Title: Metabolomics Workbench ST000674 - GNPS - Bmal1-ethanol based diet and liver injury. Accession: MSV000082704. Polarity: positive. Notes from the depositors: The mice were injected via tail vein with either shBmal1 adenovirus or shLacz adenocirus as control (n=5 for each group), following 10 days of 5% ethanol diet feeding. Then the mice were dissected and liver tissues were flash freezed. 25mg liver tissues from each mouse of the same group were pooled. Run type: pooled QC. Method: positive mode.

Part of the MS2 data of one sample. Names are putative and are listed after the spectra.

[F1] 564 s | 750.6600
88.113 [1%]
313.275 [2%] C19H37O3+
339.291 [4%] C21H39O3+
423.350 [4%] C26H47O4+
449.366 [3%] C28H49O4+
451.379 [31%] C28H51O4+
453.394 [14%] C28H53O4+
477.392 [16%] C30H53O4+
479.410 [4%] C30H55O4+
491.410 [1%]
549.485 [2%] C35H65O4+
561.490 [1%] C36H65O4+ loss of C10H23NO2
575.503 [18%] C37H67O4+ loss of C9H21NO2
577.519 [13%] C37H69O4+ loss of C9H19NO2
603.532 [22%] C39H71O4+ loss of C7H17NO2
631.569 [5%] C41H75O4+ loss of C5H13NO2
733.637 [1%] C46H85O6+ loss of NH3
750.659 [100%] C46H88NO6+ (precursor)
[F2] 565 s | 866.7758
549.488 [33%] C35H65O4+
551.499 [6%]
566.482 [4%]
567.490 [5%]
575.502 [49%]
577.519 [100%] C37H69O4+
578.522 [8%]
579.523 [8%]
592.501 [9%]
593.507 [13%]
831.737 [18%]
849.749 [15%]
866.771 [79%] C53H104NO7+ (precursor)
[F3] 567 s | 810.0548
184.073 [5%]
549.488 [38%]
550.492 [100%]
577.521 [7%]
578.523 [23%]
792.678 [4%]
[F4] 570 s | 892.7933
339.288 [9%] C21H39O3+
573.482 [9%]
575.502 [76%] C37H67O4+
576.506 [9%]
577.514 [37%]
578.521 [14%]
579.524 [15%]
591.496 [18%] C37H67O5+
592.500 [58%]
593.505 [74%] C36H67NO5+•
601.517 [19%]
603.533 [100%] C39H71O4+
604.537 [18%]
605.540 [26%]
618.515 [27%]
619.520 [39%] C38H69NO5+•
857.755 [61%] C55H101O6+ loss of H2O + NH3
875.759 [41%]
[F5] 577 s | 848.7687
102.128 [3%]
184.073 [7%]
575.503 [12%] C37H67O4+
577.515 [3%]
589.517 [100%] C38H69O4+
603.530 [20%]
761.585 [29%]
831.700 [6%]

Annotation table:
F1 (750.6600): triacylglycerol; TG 43:2; C46H84O6; [M+NH4]+. Sum composition; the individual chains are not resolved.
F2 (866.7758): Level 3: C53H100O7 | [M+NH4]+ | TG 50:1;O or isomer.
F3 (810.0548): No annotation.
F4 (892.7933): The ion is C55H106NO7+.
F5 (848.7687): C53H102NO6+; most likely C53H98O6 as [M+NH4]+. No structure assigned.
